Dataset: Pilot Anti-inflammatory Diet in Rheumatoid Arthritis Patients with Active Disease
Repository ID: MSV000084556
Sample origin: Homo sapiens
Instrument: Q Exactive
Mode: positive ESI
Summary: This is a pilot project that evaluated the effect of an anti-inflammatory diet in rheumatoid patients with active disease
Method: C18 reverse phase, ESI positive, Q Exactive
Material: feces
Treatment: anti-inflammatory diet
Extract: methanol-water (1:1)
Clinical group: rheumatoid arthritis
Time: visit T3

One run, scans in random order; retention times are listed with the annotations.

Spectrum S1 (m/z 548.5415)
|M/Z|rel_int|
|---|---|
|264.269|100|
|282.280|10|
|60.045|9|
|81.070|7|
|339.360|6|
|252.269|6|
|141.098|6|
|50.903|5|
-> Level 3: Cer 18:1;O2/18:0 | C36H71NO3 | [M+H-H2O]+. Retention time: 9.11 min.
Assigned peaks: 60.045 C2H6NO+; 81.070 C6H9+; 252.269 C17H34N+; 264.269 C18H34N+; 282.280 C18H36NO+

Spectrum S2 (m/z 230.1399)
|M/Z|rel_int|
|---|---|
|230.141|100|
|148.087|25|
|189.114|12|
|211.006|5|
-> Composition C12H16N5+; not identified further. Confidence 0.92. Retention time: 8.78 min.
Assigned peaks: 148.087 C8H10N3+ (C4H6N2 lost); 189.114 C10H13N4+ (C2H3N lost); 230.141 precursor

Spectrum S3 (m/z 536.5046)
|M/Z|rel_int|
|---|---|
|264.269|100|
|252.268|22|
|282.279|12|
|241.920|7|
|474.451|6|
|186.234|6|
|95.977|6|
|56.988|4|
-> Head-group and chain ions give ceramide: Cer 18:1;O2/16:1, C34H65NO3, [M+H]+. Double-bond positions are not determined. Retention time: 7.64 min.
Assigned peaks: 252.268 C17H34N+; 264.269 C18H34N+; 282.279 C18H36NO+

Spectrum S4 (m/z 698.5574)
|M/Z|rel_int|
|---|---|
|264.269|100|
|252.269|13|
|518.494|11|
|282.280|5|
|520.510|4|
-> Level 3: HexCer 18:1;O2/16:1 | C40H75NO8 | [M+H]+. Retention time: 7.63 min.
Assigned peaks: 252.269 C17H34N+; 264.269 C18H34N+; 282.280 C18H36NO+; 518.494 C34H64NO2+ (C6H12O6 lost); 520.510 C34H66NO2+ (C6H10O6 lost)

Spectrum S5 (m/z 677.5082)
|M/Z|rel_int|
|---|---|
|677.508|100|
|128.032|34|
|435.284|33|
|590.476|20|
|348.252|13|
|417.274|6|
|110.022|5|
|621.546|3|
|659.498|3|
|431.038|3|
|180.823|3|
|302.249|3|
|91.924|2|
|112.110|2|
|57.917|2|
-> Likely formula C37H70N2O7 ([M+Na]+, ion C37H70N2NaO7+). Confidence 0.98. Retention time: 7.90 min.
Chance of each structure for C37H70N2O7 [M+Na]+: CC(C)CCCCCCCCCCCC(=O)OC(CCCCCCCCCCCC(C)C)CC(=O)NCC(=O)NC(CO)C(=O)O (0.44); NAGlySer 15:0/17:0, CCCCCCCCCCCCCCC(=O)OC(CCCCCCCC)CCCCCCCC(=O)NCC(=O)NC(CO)C(=O)O (0.16); CCCC(C)CCCCCCCCCC(CC(=O)NCC(=O)NC(CO)C(=O)O)OC(=O)CCCCCCCCCCCC(C)C (0.05); other (0.35)
Assigned peaks: 110.022 C3H5NNaO2+; 128.032 C3H7NNaO3+; 302.249 C20H32NO+; 348.252 C19H35NNaO3+; 417.274 C22H38N2NaO4+; 435.284 C22H40N2NaO5+; 590.476 C34H65NNaO5+ (C3H5NO2 lost); 659.498 C37H68N2NaO6+ (H2O lost); 677.508 precursor

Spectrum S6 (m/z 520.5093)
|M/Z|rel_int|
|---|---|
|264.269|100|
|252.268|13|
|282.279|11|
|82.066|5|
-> Head-group and chain ions give ceramide: Cer 18:1;O2/16:0, C34H67NO3, [M+H-H2O]+. Double-bond positions are not determined. Retention time: 8.43 min.
Assigned peaks: 82.066 C5H8N+; 264.269 C18H34N+; 282.279 C18H36NO+

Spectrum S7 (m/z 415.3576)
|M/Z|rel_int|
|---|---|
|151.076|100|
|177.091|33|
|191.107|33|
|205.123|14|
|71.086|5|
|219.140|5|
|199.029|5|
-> Composition C28H47O2+; not identified further. Confidence 0.99. Retention time: 7.59 min.
Assigned peaks: 71.086 C5H11+; 151.076 C9H11O2+; 177.091 C11H13O2+; 191.107 C12H15O2+; 205.123 C13H17O2+; 219.140 C14H19O2+ (C14H28 lost)

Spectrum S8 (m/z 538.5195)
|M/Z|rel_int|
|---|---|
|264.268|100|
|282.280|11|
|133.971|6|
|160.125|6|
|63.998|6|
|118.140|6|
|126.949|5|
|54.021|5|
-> Fragments are those of a ceramide. Mass fits Cer 18:1;O2/16:0, C34H67NO3, as [M+H]+. Retention time: 8.43 min.
Assigned peaks: 282.280 C18H36NO+

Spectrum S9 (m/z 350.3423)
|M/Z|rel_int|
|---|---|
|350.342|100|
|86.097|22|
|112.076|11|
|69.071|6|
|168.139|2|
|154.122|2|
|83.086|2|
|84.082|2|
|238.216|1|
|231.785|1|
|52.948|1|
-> Likely formula C23H43NO ([M+H]+, ion C23H44NO+). Confidence 0.89. Retention time: 7.42 min.
Assigned peaks: 69.071 C5H9+; 83.086 C6H11+; 84.082 C5H10N+; 86.097 C5H12N+; 112.076 C6H10NO+; 154.122 C9H16NO+ (C14H28 lost); 168.139 C10H18NO+ (C13H26 lost); 350.342 precursor

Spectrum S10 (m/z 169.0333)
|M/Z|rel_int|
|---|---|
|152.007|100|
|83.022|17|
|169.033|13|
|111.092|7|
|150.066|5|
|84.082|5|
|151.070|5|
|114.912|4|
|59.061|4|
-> Likely formula C3H6N4O3 ([M+Na]+, ion C3H6N4NaO3+). Likely class: Organic carbonic acids and derivatives. Confidence 0.98. Retention time: 8.23 min.
Chance of each structure for C3H6N4O3 [M+Na]+: Triuret, NC(=O)NC(=O)NC(N)=O (0.57); other (0.43)
Assigned peaks: 152.007 C3H3N3NaO3+ (NH3 lost); 169.033 precursor
